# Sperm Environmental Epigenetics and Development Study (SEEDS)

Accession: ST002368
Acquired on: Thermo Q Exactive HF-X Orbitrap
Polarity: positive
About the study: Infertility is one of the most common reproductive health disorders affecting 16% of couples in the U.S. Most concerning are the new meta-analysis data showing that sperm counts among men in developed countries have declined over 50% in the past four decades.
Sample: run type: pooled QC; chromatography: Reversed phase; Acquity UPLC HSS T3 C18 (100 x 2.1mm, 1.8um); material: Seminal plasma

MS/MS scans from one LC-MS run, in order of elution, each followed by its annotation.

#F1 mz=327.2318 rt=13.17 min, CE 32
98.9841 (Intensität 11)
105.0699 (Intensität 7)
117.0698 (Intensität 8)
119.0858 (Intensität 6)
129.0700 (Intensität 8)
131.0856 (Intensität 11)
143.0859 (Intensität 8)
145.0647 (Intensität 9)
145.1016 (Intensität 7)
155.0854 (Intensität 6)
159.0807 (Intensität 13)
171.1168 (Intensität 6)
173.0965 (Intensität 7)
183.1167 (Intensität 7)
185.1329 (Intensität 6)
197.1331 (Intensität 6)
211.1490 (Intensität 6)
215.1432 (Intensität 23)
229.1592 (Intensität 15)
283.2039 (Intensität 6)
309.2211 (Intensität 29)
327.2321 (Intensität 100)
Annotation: The ion is C22H31O2+. Confidence 1.00.
Peak assignments: 327.2321 = C22H31O2+ (precursor) | 309.2211 = C22H29O+ (H2O lost) | 229.1592 = C16H21O+ (C6H10O lost) | 215.1432 = C15H19O+ (C7H12O lost) | 211.1490 = C16H19+ (C6H12O2 lost) | 197.1331 = C15H17+ (C7H14O2 lost) | 185.1329 = C14H17+ (C8H14O2 lost) | 183.1167 = C14H15+ (C8H16O2 lost) | 173.0965 = C12H13O+ (C10H18O lost) | 171.1168 = C13H15+ (C9H16O2 lost) | 159.0807 = C11H11O+ (C11H20O lost) | 155.0854 = C12H11+ (C10H20O2 lost) | 145.1016 = C11H13+ (C11H18O2 lost) | 145.0647 = C10H9O+ (C12H22O lost) | 143.0859 = C11H11+ (C11H20O2 lost) | 131.0856 = C10H11+ (C12H20O2 lost) | 129.0700 = C10H9+ (C12H22O2 lost) | 119.0858 = C9H11+ | 117.0698 = C9H9+ | 105.0699 = C8H9+

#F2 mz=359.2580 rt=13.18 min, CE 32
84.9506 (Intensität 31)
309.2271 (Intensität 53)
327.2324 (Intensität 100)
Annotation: The ion is C23H35O3+. Confidence 0.94.
Peak assignments: 327.2324 = C22H31O2+ (CH4O lost)
Candidates for C23H34O3 [M+H]+, with the chance of each: Dasyscyphin B, COCc1cc(O)c2c(c1O)C1(C)CCC3C(C)(C)CCCC3(C)C1C2 14% | something else 86%

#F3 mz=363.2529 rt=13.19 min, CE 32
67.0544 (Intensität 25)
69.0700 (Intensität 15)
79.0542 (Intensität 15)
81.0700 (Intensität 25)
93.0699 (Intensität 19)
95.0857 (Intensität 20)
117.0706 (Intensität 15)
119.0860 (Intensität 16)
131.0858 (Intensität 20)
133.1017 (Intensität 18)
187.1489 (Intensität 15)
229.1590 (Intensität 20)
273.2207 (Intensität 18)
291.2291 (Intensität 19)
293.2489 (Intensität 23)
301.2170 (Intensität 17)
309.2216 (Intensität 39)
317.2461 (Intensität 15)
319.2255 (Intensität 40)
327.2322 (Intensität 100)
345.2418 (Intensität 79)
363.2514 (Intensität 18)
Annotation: The ion is C22H35O4+. Confidence 1.00.
Peak assignments: 363.2514 = C22H35O4+ (precursor) | 345.2418 = C22H33O3+ (H2O lost) | 327.2322 = C22H31O2+ (2 H2O lost) | 309.2216 = C22H29O+ (3 H2O lost) | 301.2170 = C20H29O2+ (C2H6O2 lost) | 273.2207 = C19H29O+ (C3H6O3 lost) | 229.1590 = C16H21O+ (C6H14O3 lost) | 187.1489 = C14H19+ (C8H16O4 lost) | 133.1017 = C10H13+ | 131.0858 = C10H11+ | 119.0860 = C9H11+ | 117.0706 = C9H9+ | 95.0857 = C7H11+ | 93.0699 = C7H9+ | 81.0700 = C6H9+ | 79.0542 = C6H7+ | 69.0700 = C5H9+ | 67.0544 = C5H7+

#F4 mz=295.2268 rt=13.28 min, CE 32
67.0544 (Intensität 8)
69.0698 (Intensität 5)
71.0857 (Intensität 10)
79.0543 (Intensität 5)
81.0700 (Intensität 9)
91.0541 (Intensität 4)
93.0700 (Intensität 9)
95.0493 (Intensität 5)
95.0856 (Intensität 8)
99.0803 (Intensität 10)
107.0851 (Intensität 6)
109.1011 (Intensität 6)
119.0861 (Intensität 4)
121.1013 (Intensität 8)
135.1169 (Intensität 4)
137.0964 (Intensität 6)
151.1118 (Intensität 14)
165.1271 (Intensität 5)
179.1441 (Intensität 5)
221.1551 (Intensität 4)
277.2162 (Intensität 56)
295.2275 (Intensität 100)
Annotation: The ion is C18H31O3+. Likely class: Fatty Acyls. Confidence 1.00.
Peak assignments: 295.2275 = C18H31O3+ (precursor) | 277.2162 = C18H29O2+ (H2O lost) | 179.1441 = C12H19O+ (C6H12O2 lost) | 165.1271 = C11H17O+ (C7H14O2 lost) | 151.1118 = C10H15O+ (C8H16O2 lost) | 137.0964 = C9H13O+ (C9H18O2 lost) | 135.1169 = C10H15+ (C8H16O3 lost) | 121.1013 = C9H13+ (C9H18O3 lost) | 119.0861 = C9H11+ (C9H20O3 lost) | 109.1011 = C8H13+ (C10H18O3 lost) | 107.0851 = C8H11+ (C10H20O3 lost) | 99.0803 = C6H11O+ (C12H20O2 lost) | 95.0856 = C7H11+ | 95.0493 = C6H7O+ | 93.0700 = C7H9+ | 91.0541 = C7H7+ | 81.0700 = C6H9+ | 79.0543 = C6H7+ | 71.0857 = C5H11+ | 69.0698 = C5H9+ | 67.0544 = C5H7+

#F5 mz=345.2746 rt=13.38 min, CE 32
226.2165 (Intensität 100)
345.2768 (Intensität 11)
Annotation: The ion is C18H37N2O4+. Likely class: Carboxylic acids and derivatives. Confidence 0.96.
Peak assignments: 345.2768 = C18H37N2O4+ (precursor) | 226.2165 = C14H28NO+ (C4H9NO3 lost)
Candidates for C18H36N2O4 [M+H]+, with the chance of each: CCCCCCCCCCCC(=O)NCCN(CCO)CC(=O)O 16% | something else 84%
